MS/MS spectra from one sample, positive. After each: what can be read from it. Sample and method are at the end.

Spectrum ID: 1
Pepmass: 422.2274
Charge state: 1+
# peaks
74.0606, Intensität 14 (C3H8NO+)
86.0968, Intensität 46 (C5H12N+)
98.0603, Intensität 6 (C5H8NO+)
116.0707, Intensität 49 (C5H10NO2+)
128.1070, Intensität 9 (C7H14NO+)
143.0812, Intensität 8 (C6H11N2O2+)
167.1177, Intensität 6 (C9H15N2O+)
185.1282, Intensität 12 (C9H17N2O2+)
211.1438, Intensität 18 (C11H19N2O2+)
229.1543, Intensität 100 (C11H21N2O3+)
Assignment: Likely formula C21H31N3O6 ([M+H]+, ion C21H32N3O6+). RT 10.2 min.

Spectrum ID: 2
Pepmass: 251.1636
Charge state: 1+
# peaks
135.0803, Intensität 78 (C9H11O+)
149.0959, Intensität 62 (C10H13O+)
173.0959, Intensität 44 (C12H13O+ loss of C3H10O2)
173.1322, Intensität 37 (C13H17+ loss of C2H6O3)
189.1271, Intensität 40 (C13H17O+ loss of C2H6O2)
191.1428, Intensität 100 (C13H19O+ loss of C2H4O2)
205.1584, Intensität 50 (C14H21O+ loss of CH2O2)
215.1427, Intensität 90 (C15H19O+ loss of 2 H2O)
233.1532, Intensität 84 (C15H21O2+ loss of H2O)
251.1612, Intensität 47 (C15H23O3+ precursor)
Assignment: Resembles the [M+H-H2O]+ spectrum of 5-hydroxyculmorin (CC1(C)C(O)CCC2(C)C3C(O)CC2(C)C(O)C31, m/z 237.1849); the precursor differs by +O -H2. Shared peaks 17, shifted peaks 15. That gives C15H23O3+. Most simply CH2 oxidized to a carbonyl, position undetermined. The link is tentative. RT 10.1 min.

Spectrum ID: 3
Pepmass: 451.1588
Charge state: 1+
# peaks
137.0595, Intensität 7 (C8H9O2+)
165.0544, Intensität 9 (C9H9O3+)
179.0700, Intensität 31 (C10H11O3+)
181.0493, Intensität 14 (C9H9O4+)
197.0806, Intensität 5 (C10H13O4+)
208.0727, Intensität 11 (C11H12O4+•)
225.0754, Intensität 100 (C11H13O5+)
226.0823, Intensität 7
Assignment: Ion formula C22H27O10+; adduct and structure open. RT 10.0 min.

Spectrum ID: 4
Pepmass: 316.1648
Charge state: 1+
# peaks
121.0648, Intensität 49
137.0596, Intensität 22
138.0912, Intensität 22
167.0336, Intensität 30
171.1125, Intensität 48 (C8H15N2O2+)
175.0864, Intensität 36 (C10H11N2O+)
183.1126, Intensität 21 (C9H15N2O2+)
243.1485, Intensität 21 (C15H19N2O+ loss of C2H3NO2)
270.1598, Intensität 41 (C16H20N3O+ loss of CH2O2)
298.1543, Intensität 100 (C17H20N3O2+ loss of H2O)
Assignment: Level 3: C17H21N3O3 | [M+H]+ | CC(C)CC1NC(=O)C2CC3(O)c4ccccc4NC3N2C1=O or isomer. RT 9.9 min.

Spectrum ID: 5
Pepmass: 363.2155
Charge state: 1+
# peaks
105.0701, Intensität 5 (C8H9+)
147.1167, Intensität 15 (C11H15+)
151.0750, Intensität 7 (C9H11O2+)
175.1116, Intensität 100 (C12H15O+)
193.1222, Intensität 38 (C12H17O2+)
217.1217, Intensität 4 (C14H17O2+)
299.2000, Intensität 5 (C20H27O2+ loss of CH2O2 + H2O)
327.1952, Intensität 8 (C21H27O3+ loss of 2 H2O)
345.2053, Intensität 64 (C21H29O4+ loss of H2O)
363.2163, Intensität 17 (C21H31O5+ precursor)
Assignment: Ion formula C21H31O5+; adduct and structure open. RT 10.1 min.

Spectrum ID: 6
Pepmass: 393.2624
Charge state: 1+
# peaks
147.1166, Intensität 13 (C11H15+)
159.1166, Intensität 36 (C12H15+)
161.1322, Intensität 18 (C12H17+)
253.1946, Intensität 13
271.2053, Intensität 18
311.2356, Intensität 16
321.2207, Intensität 15 (C23H29O+ loss of H8O4)
339.2309, Intensität 46 (C23H31O2+ loss of 3 H2O)
357.2417, Intensität 100 (C23H33O3+ loss of 2 H2O)
375.2536, Intensität 24 (C23H35O4+ loss of H2O)
Assignment: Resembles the [M+H-H2O]+ spectrum of Muricholic acid (CC(CCC(=O)O)C1CCC2C3C(O)C(O)C4CC(O)CCC4(C)C3CCC12C, m/z 391.2843); the precursor differs by +O -CH2. (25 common, 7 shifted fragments) That gives C23H37O5+. The link is tentative. RT 10.1 min.

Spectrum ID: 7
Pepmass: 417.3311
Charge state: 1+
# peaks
72.0813, Intensität 47 (C4H10N+)
228.1591, Intensität 13 (C12H22NO3+)
242.1744, Intensität 15 (C13H24NO3+)
245.1856, Intensität 19 (C12H25N2O3+)
364.2835, Intensität 25 (C22H38NO3+ loss of 2 H2O + NH3)
381.3107, Intensität 30 (C22H41N2O3+ loss of 2 H2O)
382.2941, Intensität 25 (C22H40NO4+ loss of H2O + NH3)
399.3213, Intensität 32 (C22H43N2O4+ loss of H2O)
400.3047, Intensität 19 (C22H42NO5+ loss of NH3)
417.3314, Intensität 100 (C22H45N2O5+ precursor)
Assignment: Ion formula C22H45N2O5+; adduct and structure open. RT 10.1 min.

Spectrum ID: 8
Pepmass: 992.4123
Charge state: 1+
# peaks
70.0657, Intensität 54 (C4H8N+)
136.0755, Intensität 86 (C8H10NO+)
314.1495, Intensität 58 (C17H20N3O3+)
342.1441, Intensität 55 (C18H20N3O4+)
451.1971, Intensität 80
477.2131, Intensität 51
479.1913, Intensität 82
505.2077, Intensität 100
562.2278, Intensität 49
580.2399, Intensität 40
Assignment: [M+H]+ of C50H57N9O13. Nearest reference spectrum Legumenin, CC(C)C1NC(=O)C2NC(=O)C(Cc3ccc(O)cc3)NC(=O)C3CCCN3C(=O)C3CC(Oc4ccc(cc4)CC(NC1=O)C(=O)NC(C(C)O)C(=O)NC(C(=O)O)Cc1cn2c2ccccc12)C(=O)N3; the fit is partial, so an isomer is as likely. RT 10.0 min.

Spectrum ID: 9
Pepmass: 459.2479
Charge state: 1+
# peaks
86.0968, Intensität 63 (C5H12N+)
103.1232, Intensität 6 (C5H15N2+)
137.0594, Intensität 20 (C8H9O2+)
179.0701, Intensität 5 (C10H11O3+)
264.1589, Intensität 31 (C15H22NO3+)
281.1855, Intensität 100 (C15H25N2O3+)
Assignment: Likely formula C25H34N2O6 ([M+H]+, ion C25H35N2O6+). Likely class: Phenols. RT 10.0 min.
Structure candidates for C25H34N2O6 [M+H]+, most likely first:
COc1cc(CCC(=O)NCCCCCNC(=O)CCc2ccc(O)c(OC)c2)ccc1O (in silico) (0.18)
COc1ccc(CCC(=O)NCCCCCNC(=O)CCc2ccc(OC)c(O)c2)cc1O (in silico) (0.03)
none of these (0.79)

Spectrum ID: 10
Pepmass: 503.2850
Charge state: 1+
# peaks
73.0290, Intensität 24 (C3H5O2+)
89.0601, Intensität 37
116.0708, Intensität 37 (C5H10NO2+)
120.0808, Intensität 27 (C8H10N+)
133.0860, Intensität 16
169.1331, Intensität 17 (C9H17N2O+)
191.1028, Intensität 11 (C7H15N2O4+)
213.1594, Intensität 100 (C11H21N2O2+)
241.1543, Intensität 50 (C12H21N2O3+)
263.1387, Intensität 42 (C14H19N2O3+)
Assignment: Ion formula C26H39N4O6+; adduct and structure open. RT 10.1 min.

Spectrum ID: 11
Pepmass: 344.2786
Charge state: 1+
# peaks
57.0706, Intensität 30 (C4H9+)
81.0704, Intensität 15 (C6H9+)
82.0655, Intensität 67 (C5H8N+)
83.0860, Intensität 16 (C6H11+)
93.0702, Intensität 20 (C7H9+)
97.1014, Intensität 21 (C7H13+)
112.0758, Intensität 19 (C6H10NO+)
127.1117, Intensität 20 (C8H15O+)
290.2471, Intensität 21 (C19H32NO+ loss of 3 H2O)
308.2578, Intensität 100 (C19H34NO2+ loss of 2 H2O)
Assignment: Ion formula C19H38NO4+; adduct and structure open. RT 10.1 min.

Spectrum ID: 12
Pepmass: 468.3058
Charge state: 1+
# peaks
52.0347, Intensität 4
110.0714, Intensität 12 (C5H8N3+)
112.0869, Intensität 3 (C5H10N3+)
156.0766, Intensität 33 (C6H10N3O2+)
277.2160, Intensität 6 (C18H29O2+)
295.2258, Intensität 5
422.3006, Intensität 25 (C23H40N3O4+ loss of CH2O2)
424.3158, Intensität 4 (C23H42N3O4+ loss of CO2)
450.2991, Intensität 6
468.3053, Intensität 100 (C24H42N3O6+ precursor)
Assignment: Likely formula C24H41N3O6 ([M+H]+, ion C24H42N3O6+). RT 9.9 min.

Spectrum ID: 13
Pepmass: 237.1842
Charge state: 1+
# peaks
81.0703, Intensität 32 (C6H9+)
95.0858, Intensität 100 (C7H11+)
97.1014, Intensität 14 (C7H13+)
109.1013, Intensität 51 (C8H13+)
121.1012, Intensität 35 (C9H13+)
123.1168, Intensität 28 (C9H15+)
137.1322, Intensität 14 (C10H17+)
177.1635, Intensität 17 (C13H21+ loss of C2H4O2)
194.0961, Intensität 22
237.1845, Intensität 35 (C15H25O2+ precursor)
Assignment: Likely formula C15H24O2 ([M+H]+, ion C15H25O2+). RT 9.9 min.

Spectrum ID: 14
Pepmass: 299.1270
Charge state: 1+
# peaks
107.0493, Intensität 81 (C7H7O+ (piece *Cc1cccc(O)c1))
116.0707, Intensität 6
133.0647, Intensität 100 (C9H9O+)
145.0646, Intensität 11 (C10H9O+)
149.0594, Intensität 7 (C9H9O2+)
159.0801, Intensität 5 (C11H11O+)
235.1111, Intensität 6 (C17H15O+ loss of CH2O2 + H2O)
245.0958, Intensität 9 (C18H13O+ loss of 3 H2O)
263.1061, Intensität 23 (C18H15O2+ loss of 2 H2O)
281.1169, Intensität 7 (C18H17O3+ loss of H2O)
Assignment: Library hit: Enterolactone; C18H18O4; [M+H]+; O=C1OCC(Cc2cccc(O)c2)C1Cc1cccc(O)c1. RT 10.1 min.

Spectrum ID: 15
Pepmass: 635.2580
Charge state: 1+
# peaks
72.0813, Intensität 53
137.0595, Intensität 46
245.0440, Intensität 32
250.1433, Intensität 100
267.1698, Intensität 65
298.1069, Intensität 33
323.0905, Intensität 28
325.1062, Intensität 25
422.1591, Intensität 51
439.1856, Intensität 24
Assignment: Unknown. RT 10.0 min.

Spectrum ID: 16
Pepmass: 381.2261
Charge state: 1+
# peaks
105.0701, Intensität 5 (C8H9+)
147.1167, Intensität 19 (C11H15+)
175.1116, Intensität 99 (C12H15O+)
177.1271, Intensität 5 (C12H17O+)
193.1222, Intensität 100 (C12H17O2+)
281.1902, Intensität 5 (C20H25O+)
299.1977, Intensität 6
327.1950, Intensität 8 (C21H27O3+ loss of 3 H2O)
345.2053, Intensität 57 (C21H29O4+ loss of 2 H2O)
363.2165, Intensität 36 (C21H31O5+ loss of H2O)
Assignment: Ion formula C21H33O6+; adduct and structure open. RT 10.1 min.

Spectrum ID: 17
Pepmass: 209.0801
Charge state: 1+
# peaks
93.0339, Intensität 17 (C6H5O+)
93.0703, Intensität 18 (C7H9+)
106.0416, Intensität 33 (C7H6O+•)
121.0647, Intensität 48 (C8H9O+ loss of C3H4O3)
125.0597, Intensität 21 (C7H9O2+ loss of C4H4O2)
149.0596, Intensität 100 (C9H9O2+ loss of C2H4O2)
153.0907, Intensität 22 (C9H13O2+ loss of C2O2)
177.0542, Intensität 59 (C10H9O3+ loss of CH4O)
181.0858, Intensität 21 (C10H13O3+ loss of CO)
209.0781, Intensität 39
Assignment: Ion formula C11H13O4+; adduct and structure open. RT 10.0 min.

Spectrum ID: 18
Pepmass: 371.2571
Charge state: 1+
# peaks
95.0858, Intensität 22 (C7H11+)
145.1010, Intensität 31 (C11H13+)
159.1166, Intensität 37 (C12H15+)
161.1322, Intensität 26 (C12H17+)
199.1480, Intensität 22 (C15H19+)
211.1485, Intensität 23 (C16H19+)
253.1943, Intensität 23 (C19H25+)
335.2362, Intensität 41 (C24H31O+ loss of 2 H2O)
353.2470, Intensität 74 (C24H33O2+ loss of H2O)
371.2590, Intensität 100 (C24H35O3+ precursor)
Assignment: Ion formula C24H35O3+; adduct and structure open. RT 9.9 min.

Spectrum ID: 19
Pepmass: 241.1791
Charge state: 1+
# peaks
81.0703, Intensität 59 (C6H9+)
93.0702, Intensität 39 (C7H9+)
95.0857, Intensität 62 (C7H11+)
99.0807, Intensität 56 (C6H11O+)
107.0856, Intensität 39 (C8H11+)
121.1011, Intensität 99 (C9H13+)
135.1167, Intensität 40 (C10H15+)
177.1635, Intensität 100 (C13H21+ loss of CH2O2 + H2O)
187.1478, Intensität 50 (C14H19+ loss of 3 H2O)
205.1582, Intensität 58 (C14H21O+ loss of 2 H2O)
Assignment: Ion formula C14H25O3+; adduct and structure open. RT 10.0 min.

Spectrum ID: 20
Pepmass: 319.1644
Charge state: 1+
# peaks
148.0755, Intensität 98 (C9H10NO+)
166.0861, Intensität 100 (C9H12NO2+)
194.0810, Intensität 76 (C10H12NO3+)
231.1491, Intensität 5 (C14H19N2O+ loss of C3H4O3)
259.1438, Intensität 7 (C15H19N2O2+ loss of C2H4O2)
273.1593, Intensität 22 (C16H21N2O2+ loss of CH2O2)
291.1698, Intensität 5 (C16H23N2O3+ loss of CO)
301.1541, Intensität 6 (C17H21N2O3+ loss of H2O)
Assignment: Likely formula C17H22N2O4 ([M+H]+, ion C17H23N2O4+). RT 9.9 min.

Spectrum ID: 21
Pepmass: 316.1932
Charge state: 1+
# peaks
107.0492, Intensität 20 (C7H7O+)
139.0751, Intensität 19 (C8H11O2+)
145.1010, Intensität 41 (C11H13+)
161.1322, Intensität 39 (C12H17+)
175.1479, Intensität 64 (C13H19+)
185.1322, Intensität 59 (C14H17+)
203.1428, Intensität 68 (C14H19O+)
211.1146, Intensität 23 (C12H19OS+)
221.1532, Intensität 100 (C14H21O2+ loss of C2H9NOS)
239.1636, Intensität 19 (C14H23O3+ loss of C2H7NS)
Assignment: Best ion formula, uncertain: C16H30NO3S+. RT 10.1 min.

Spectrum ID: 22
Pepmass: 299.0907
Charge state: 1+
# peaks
107.0493, Intensität 100 (C7H7O+)
116.0706, Intensität 5
161.0596, Intensität 4 (C10H9O2+)
187.0388, Intensität 5 (C11H7O3+)
193.0497, Intensität 7 (C10H9O4+)
239.0700, Intensität 17 (C15H11O3+ loss of C2H4O2)
253.0855, Intensität 36 (C16H13O3+ loss of CH2O2)
281.0806, Intensität 18 (C17H13O4+ loss of H2O)
Assignment: Ion formula C17H15O5+; adduct and structure open. RT 10.0 min.

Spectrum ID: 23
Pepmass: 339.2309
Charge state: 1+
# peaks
157.1010, Intensität 25 (C12H13+)
159.1165, Intensität 14 (C12H15+)
171.1166, Intensität 9 (C13H15+)
197.1324, Intensität 12 (C15H17+)
211.1477, Intensität 16 (C16H19+)
252.1867, Intensität 16 (C19H24+•)
257.1528, Intensität 14 (C17H21O2+ loss of C6H10)
279.2103, Intensität 15 (C21H27+ loss of C2H4O2)
321.2206, Intensität 33 (C23H29O+ loss of H2O)
339.2310, Intensität 100 (C23H31O2+ precursor)
Assignment: Ion formula C23H31O2+; adduct and structure open. RT 9.9 min.

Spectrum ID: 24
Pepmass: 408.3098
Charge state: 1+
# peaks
74.0242, Intensität 14 (C2H4NO2+)
121.1013, Intensität 5 (C9H13+)
149.1322, Intensität 6 (C11H17+)
154.0861, Intensität 5 (C8H12NO2+)
175.1480, Intensität 6 (C13H19+)
283.2418, Intensität 6 (C21H31+)
309.2575, Intensität 5 (C23H33+ loss of CH9NO4)
326.2831, Intensität 5
372.2893, Intensität 100 (C24H38NO2+ loss of 2 H2O)
390.2994, Intensität 32 (C24H40NO3+ loss of H2O)
Assignment: Likely formula C24H41NO4 ([M+H]+, ion C24H42NO4+). RT 10.0 min.
Structure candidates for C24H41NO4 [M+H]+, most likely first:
CC(CC(N)C(=O)O)C1CCC2C3CCC4CC(O)CCC4(C)C3CC(O)C12C (in silico) (0.05)
CC(CC(N)C(=O)O)C1CCC2C3C(O)CC4CCCCC4(C)C3CC(O)C12C (0.04)
CC(CC(N)C(=O)O)C1CCC2C3C(O)CC4CC(O)CCC4(C)C3CCC12C (in silico) (0.04)
none of these (0.87)

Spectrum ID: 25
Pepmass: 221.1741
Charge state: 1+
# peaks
57.0343, Intensität 9 (C3H5O+)
57.0706, Intensität 29 (C4H9+)
59.0498, Intensität 60 (C3H7O+)
69.0705, Intensität 82 (C5H9+)
85.0652, Intensität 12 (C5H9O+)
87.0808, Intensität 100 (C5H11O+)
145.1221, Intensität 24 (C8H17O2+ loss of C3H8O2)
161.0596, Intensität 10
161.1320, Intensität 10
193.1580, Intensität 7
Assignment: Likely formula C11H24O4 ([M+H]+, ion C11H25O4+). RT 10.1 min.

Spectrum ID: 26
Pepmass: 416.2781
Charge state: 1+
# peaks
76.0398, Intensität 28 (C2H6NO2+)
159.1166, Intensität 29 (C12H15+)
161.1322, Intensität 40 (C12H17+)
281.2257, Intensität 100 (C21H29+)
299.2362, Intensität 33 (C21H31O+)
305.2250, Intensität 25
323.2361, Intensität 79 (C23H31O+ loss of C2H7NO3)
357.2421, Intensität 40 (C23H33O3+ loss of C2H5NO)
398.2672, Intensität 36
416.2780, Intensität 48 (C25H38NO4+ precursor)
Assignment: Likely formula C25H41NO6 ([M+H-2H2O]+, ion C25H38NO4+). RT 10.1 min.
Structure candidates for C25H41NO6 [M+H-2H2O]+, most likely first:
CC(CC(=O)NCC(=O)O)C1CCC2C3C(O)C(O)C4CC(O)CCC4(C)C3CCC12C (in silico) (0.15)
none of these (0.85)

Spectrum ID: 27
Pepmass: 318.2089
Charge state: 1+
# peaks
81.0703, Intensität 21 (C6H9+)
95.0858, Intensität 20 (C7H11+)
109.1012, Intensität 14 (C8H13+)
121.1012, Intensität 14 (C9H13+)
123.1168, Intensität 16 (C9H15+)
161.1321, Intensität 15 (C12H17+)
163.1478, Intensität 100 (C12H19+)
187.1479, Intensität 31 (C14H19+)
205.1584, Intensität 23 (C14H21O+)
301.1824, Intensität 17 (C16H29O3S+ loss of NH3)
Assignment: Likely formula C16H28O3S ([M+NH4]+, ion C16H32NO3S+). RT 10.0 min.

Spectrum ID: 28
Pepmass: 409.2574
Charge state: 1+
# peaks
211.1478, Intensität 28 (C16H19+)
229.1583, Intensität 15 (C16H21O+)
295.1693, Intensität 12 (C20H23O2+)
295.2055, Intensität 15 (C21H27O+)
313.2151, Intensität 12
328.1252, Intensität 16
337.2155, Intensität 90 (C23H29O2+ loss of H8O4)
355.2261, Intensität 100 (C23H31O3+ loss of 3 H2O)
356.1208, Intensität 12
373.2364, Intensität 13 (C23H33O4+ loss of 2 H2O)
Assignment: Ion formula C23H37O6+; adduct and structure open. RT 9.9 min.

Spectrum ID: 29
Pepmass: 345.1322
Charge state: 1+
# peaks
86.0979, Intensität 15
137.0596, Intensität 16 (C8H9O2+)
161.0595, Intensität 18 (C10H9O2+)
203.0700, Intensität 18 (C12H11O3+)
253.0854, Intensität 36 (C16H13O3+ loss of C3H8O3)
267.1013, Intensität 11 (C17H15O3+ loss of C2H6O3)
285.1117, Intensität 100 (C17H17O4+ loss of C2H4O2)
295.0959, Intensität 10 (C18H15O4+ loss of CH6O2)
309.1117, Intensität 13 (C19H17O4+ loss of 2 H2O)
327.1222, Intensität 41 (C19H19O5+ loss of H2O)
Assignment: Level 4: C19H21O6+. RT 9.9 min.

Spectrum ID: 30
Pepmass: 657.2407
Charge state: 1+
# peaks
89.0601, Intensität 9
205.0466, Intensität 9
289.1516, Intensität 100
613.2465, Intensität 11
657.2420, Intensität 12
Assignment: No annotation. RT 10.0 min.

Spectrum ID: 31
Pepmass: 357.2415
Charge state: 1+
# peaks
81.0704, Intensität 12
145.1009, Intensität 12 (C11H13+)
147.1164, Intensität 13 (C11H15+)
155.0700, Intensität 15
159.1166, Intensität 26 (C12H15+)
161.1322, Intensität 12 (C12H17+)
279.2107, Intensität 15 (C21H27+ loss of C2H6O3)
321.2206, Intensität 27 (C23H29O+ loss of 2 H2O)
339.2310, Intensität 100 (C23H31O2+ loss of H2O)
357.2417, Intensität 100 (C23H33O3+ precursor)
Assignment: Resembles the [M+H-H2O]+ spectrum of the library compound (CC(C=CC(=O)O)C1CCC2C3C(O)CC4CC(O)CCC4(C)C3CCC12C, m/z 373.2737); the precursor differs by -CH4. (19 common, 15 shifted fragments) Ion formula C23H33O3+. The link is tentative. May be an in-source fragment of scan 26. RT 10.1 min.

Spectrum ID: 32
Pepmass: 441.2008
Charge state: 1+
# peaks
72.0813, Intensität 9 (C4H10N+)
131.1177, Intensität 4 (C6H15N2O+)
145.0282, Intensität 8 (C9H5O2+)
177.0544, Intensität 100 (C10H9O3+ feruloyl acylium)
246.0492, Intensität 11
248.1275, Intensität 5 (C14H18NO3+ (piece *CCCCNC(=O)C=Cc1ccc(O)c(OC)c1))
265.1542, Intensität 21 (C14H21N2O3+ (piece *NCCCCNC(=O)C=Cc1ccc(O)c(OC)c1))
424.1751, Intensität 4 (C24H26NO6+ loss of NH3)
441.2002, Intensität 5 (C24H29N2O6+ precursor)
Assignment: [M+H]+ of C24H28N2O6: Diferuloyl putrescine, COc1cc(C=CC(=O)NCCCCNC(=O)C=Cc2ccc(O)c(OC)c2)ccc1O. Likely class: Cinnamic acids and derivatives. RT 10.1 min.
Structure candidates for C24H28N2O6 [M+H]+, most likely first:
Diferuloyl putrescine, COc1cc(C=CC(=O)NCCCCNC(=O)C=Cc2ccc(O)c(OC)c2)ccc1O (0.91)
none of these (0.09)

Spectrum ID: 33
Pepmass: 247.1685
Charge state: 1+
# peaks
98.9844, Intensität 23
105.0700, Intensität 18 (C8H9+)
119.0857, Intensität 26 (C9H11+)
133.1010, Intensität 19 (C10H13+)
145.1010, Intensität 16 (C11H13+)
147.1163, Intensität 19 (C11H15+)
159.1167, Intensität 20 (C12H15+ loss of C4H8O2)
160.1242, Intensität 52 (C12H16+•)
161.1321, Intensität 36 (C12H17+ loss of C4H6O2)
187.1480, Intensität 100 (C14H19+ loss of C2H4O2)
Assignment: Ion formula C16H23O2+; adduct and structure open. RT 10.0 min.

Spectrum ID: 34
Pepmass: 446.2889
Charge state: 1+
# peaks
76.0398, Intensität 100 (C2H6NO2+)
104.0529, Intensität 56
133.0317, Intensität 57
150.0583, Intensität 91
161.1322, Intensität 50 (C12H17+)
250.1430, Intensität 55 (C14H20NO3+)
253.1952, Intensität 58 (C19H25+)
268.1738, Intensität 46
307.2416, Intensität 62 (C23H31+)
428.2785, Intensität 52 (C26H38NO4+ loss of H2O)
Assignment: Ion formula C26H40NO5+; adduct and structure open. RT 10.0 min.

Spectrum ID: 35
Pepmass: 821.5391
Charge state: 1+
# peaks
157.1010, Intensität 7 (C12H13+)
211.1478, Intensität 4 (C16H19+)
252.1867, Intensität 5
321.2206, Intensität 13 (C23H29O+)
339.2312, Intensität 100 (C23H31O2+)
357.2418, Intensität 14 (C23H33O3+)
Assignment: Ion formula C46H77O12+; adduct and structure open. RT 10.0 min.

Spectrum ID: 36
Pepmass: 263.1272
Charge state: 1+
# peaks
91.0545, Intensität 21 (C7H7+)
93.0702, Intensität 53 (C7H9+)
111.0806, Intensität 40 (C7H11O+)
123.0440, Intensität 18 (C7H7O2+)
125.0596, Intensität 31 (C7H9O2+)
127.0753, Intensität 49 (C7H11O2+)
137.0595, Intensität 29 (C8H9O2+)
139.0752, Intensität 100 (C8H11O2+)
217.1219, Intensität 53 (C14H17O2+ loss of CH2O2)
245.1164, Intensität 18 (C15H17O3+ loss of H2O)
Assignment: Ion formula C15H19O4+; adduct and structure open. RT 10.0 min.

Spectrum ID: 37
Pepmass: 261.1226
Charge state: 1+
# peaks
98.9845, Intensität 6
109.0285, Intensität 5 (C6H5O2+)
130.0651, Intensität 14 (C9H8N+)
146.0597, Intensität 7 (C9H8NO+)
159.0914, Intensität 65 (C10H11N2+)
187.0863, Intensität 7 (C11H11N2O+ loss of C3H6O2)
188.0704, Intensität 100 (C11H10NO2+ loss of C3H7NO)
205.0969, Intensität 17 (C11H13N2O2+ loss of C3H4O)
215.1177, Intensität 33 (C13H15N2O+ loss of CH2O2)
Assignment: Likely formula C14H16N2O3 ([M+H]+, ion C14H17N2O3+). Likely class: Carboxylic acids and derivatives. RT 9.9 min.
Structure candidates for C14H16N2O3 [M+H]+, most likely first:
3-(1H-indol-3-yl)-2-(propanoylamino)propanoic acid, CCC(=O)NC(Cc1c[nH]c2ccccc12)C(=O)O (in silico) (0.12)
none of these (0.88)

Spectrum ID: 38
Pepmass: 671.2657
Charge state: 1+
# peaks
189.0520, Intensität 65 (C9H10NaO3+)
190.0596, Intensität 9
205.0467, Intensität 7 (C9H10NaO4+)
356.1216, Intensität 5
429.1510, Intensität 10 (C21H26NaO8+)
444.1748, Intensität 98 (C22H29NaO8+•)
445.1816, Intensität 12
671.2658, Intensität 100 (C33H44NaO13+ precursor)
Assignment: Likely formula C33H44O13 ([M+Na]+, ion C33H44NaO13+). RT 10.1 min.

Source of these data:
Organism: Mus musculus
Treatment: high-fat diet
Dataset: The effect of Hyperoside in High-fat Fed mus on Metabolism
Tags: hyperin, intestinal flora, transcriptomics, metabolomics
MassIVE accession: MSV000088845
